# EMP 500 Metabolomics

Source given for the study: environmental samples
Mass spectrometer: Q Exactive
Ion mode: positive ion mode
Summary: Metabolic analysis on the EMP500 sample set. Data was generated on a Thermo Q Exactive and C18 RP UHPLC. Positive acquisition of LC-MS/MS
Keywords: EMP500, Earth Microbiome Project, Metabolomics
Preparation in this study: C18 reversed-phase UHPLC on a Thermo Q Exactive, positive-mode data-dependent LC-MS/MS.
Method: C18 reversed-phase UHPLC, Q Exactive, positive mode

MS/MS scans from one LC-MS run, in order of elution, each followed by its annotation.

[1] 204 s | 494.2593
287.1465 45
201.1120 41 C10H17O4+
183.1019 102 C10H15O3+
173.0810 127 C8H13O4+
155.0702 268 C8H11O3+
115.0754 154 C6H11O2+
105.0547 76 C4H9O3+
101.0599 41 C5H9O2+
97.0648 230 C6H9O+
87.0442 287 C4H7O2+
83.0493 74 C5H7O+
69.0701 49 C5H9+
69.0338 999 C4H5O+
Annotation?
C22H40NO11+; most likely C22H36O11 as [M+NH4]+. No structure assigned. Class: Carboxylic acids and derivatives. Confidence 0.95.

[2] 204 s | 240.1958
223.1695 382 C14H23O2+
205.1595 192 C14H21O+
187.1481 185 C14H19+
177.1644 209 C13H21+
163.1481 152 C12H19+
135.1168 181 C10H15+
123.0805 148 C8H11O+
121.1013 465 C9H13+
109.1014 398 C8H13+
107.0857 350 C8H11+
95.0856 999 C7H11+
93.0700 157 C7H9+
89.0598 203
83.0860 195 C6H11+
81.0701 659 C6H9+
69.0702 189 C5H9+
67.0546 219 C5H7+
57.0704 290 C4H9+
Which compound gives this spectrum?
Composition C14H26NO2+; not identified further. Confidence 0.99.

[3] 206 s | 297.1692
279.1585 125 C16H23O4+
261.1482 180 C16H21O3+
250.9391 41
233.1537 44 C15H21O2+
232.9282 59
223.0972 100 C12H15O4+
221.1180 119 C13H17O3+
195.1016 154 C11H15O3+
177.0912 407 C11H13O2+
167.1070 45 C10H15O2+
153.0913 208 C9H13O2+
149.0964 120 C10H13O+
133.0649 415 C9H9O+
107.0856 56 C8H11+
95.0854 46 C7H11+
57.0704 999 C4H9+
Which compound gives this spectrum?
C16H25O5+; most likely C16H24O5 as [M+H]+. No structure assigned. Confidence 0.85.

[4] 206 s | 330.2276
270.1707 311 C14H24NO4+
267.1967 88 C16H27O3+
249.1847 104 C16H25O2+
138.1282 999 C9H16N+
123.1171 265 C9H15+
121.1015 209 C9H13+
116.0709 278 C5H10NO2+
113.0598 110 C6H9O2+
109.1014 101 C8H13+
101.0710 82
99.0441 203 C5H7O2+
95.0856 94 C7H11+
82.0654 184 C5H8N+
81.0701 807 C6H9+
70.0656 92 C4H8N+
58.0657 228 C3H8N+
57.0703 154 C4H9+
56.0500 402 C3H6N+
What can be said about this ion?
Composition C17H32NO5+; not identified further. Confidence 0.97.

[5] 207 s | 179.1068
179.1067 391 C11H15O2+ precursor
161.0963 138 C11H13O+
151.1117 204 C10H15O+
151.0756 999 C9H11O2+
137.0598 445 C8H9O2+
133.1013 119 C10H13+
123.1169 205 C9H15+
123.0805 241 C8H11O+
123.0443 59 C7H7O2+
109.1012 62 C8H13+
109.0649 112 C7H9O+
105.0700 114 C8H9+
95.0856 112 C7H11+
95.0492 50 C6H7O+
91.0543 102 C7H7+
83.0493 51 C5H7O+
81.0701 197 C6H9+
56.9653 61
Best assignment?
Composition C11H15O2+; not identified further. Confidence 1.00.

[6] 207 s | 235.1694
235.1694 611 C15H23O2+ precursor
217.1594 152 C15H21O+
207.1740 143 C14H23O+
189.1637 139 C14H21+
179.1068 693 C11H15O2+
167.1070 143 C10H15O2+
165.0913 221 C10H13O2+
151.1120 490 C10H15O+
151.0759 134 C9H11O2+
149.1327 303 C11H17+
133.1012 95 C10H13+
123.1169 75 C9H15+
123.0804 112 C8H11O+
121.1013 135 C9H13+
111.0805 230 C7H11O+
95.0857 75 C7H11+
83.0493 999 C5H7O+
57.0704 684 C4H9+
Identity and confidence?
C15H23O2+; most likely C15H22O2 as [M+H]+. No structure assigned. Confidence 0.83.
Chance of each structure for C15H22O2 [M+H]+: CC(C)=CC(=O)CC(C)C1C=C(C)C(O)=CC1 0.06 | 3,7-dimethyl-6-(3-methylbut-2-enoyl)cyclooct-2-en-1-one, CC(C)=CC(=O)C1CCC(C)=CC(=O)CC1C 0.06 | CC(C)=CC(=O)CC(C)C1C=C(O)C(C)=CC1 0.04 | other 0.84

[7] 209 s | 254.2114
254.2119 999 C15H28NO2+ precursor
208.2064 393 C14H26N+
195.1382 311 C12H19O2+
191.1804 148 C14H23+
152.1440 130 C10H18N+
135.1169 214 C10H15+
123.1173 153 C9H15+
121.1013 281 C9H13+
109.1013 392 C8H13+
107.0855 182 C8H11+
97.1015 159 C7H13+
95.0856 462 C7H11+
93.0704 160 C7H9+
83.0857 216 C6H11+
81.0701 314 C6H9+
69.0703 303 C5H9+
67.0548 134 C5H7+
57.0704 588 C4H9+
What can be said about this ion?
Composition C15H28NO2+; not identified further. Confidence 1.00.

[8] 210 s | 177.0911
177.0910 999 C11H13O2+ precursor
159.0807 80 C11H11O+
153.9369 62
149.0963 711 C10H13O+
149.0237 236
131.0853 47 C10H11+
128.9506 48
121.1012 79 C9H13+
121.0649 225 C8H9O+
119.0491 102 C8H7O+
118.0864 51
91.0541 49 C7H7+
88.0216 72
Annotation?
Composition C11H13O2+; not identified further. Confidence 1.00.
Chance of each structure for C11H12O2 [M+H]+: Allyl phenylacetate, C=CCOC(=O)Cc1ccccc1 0.10 | other 0.90
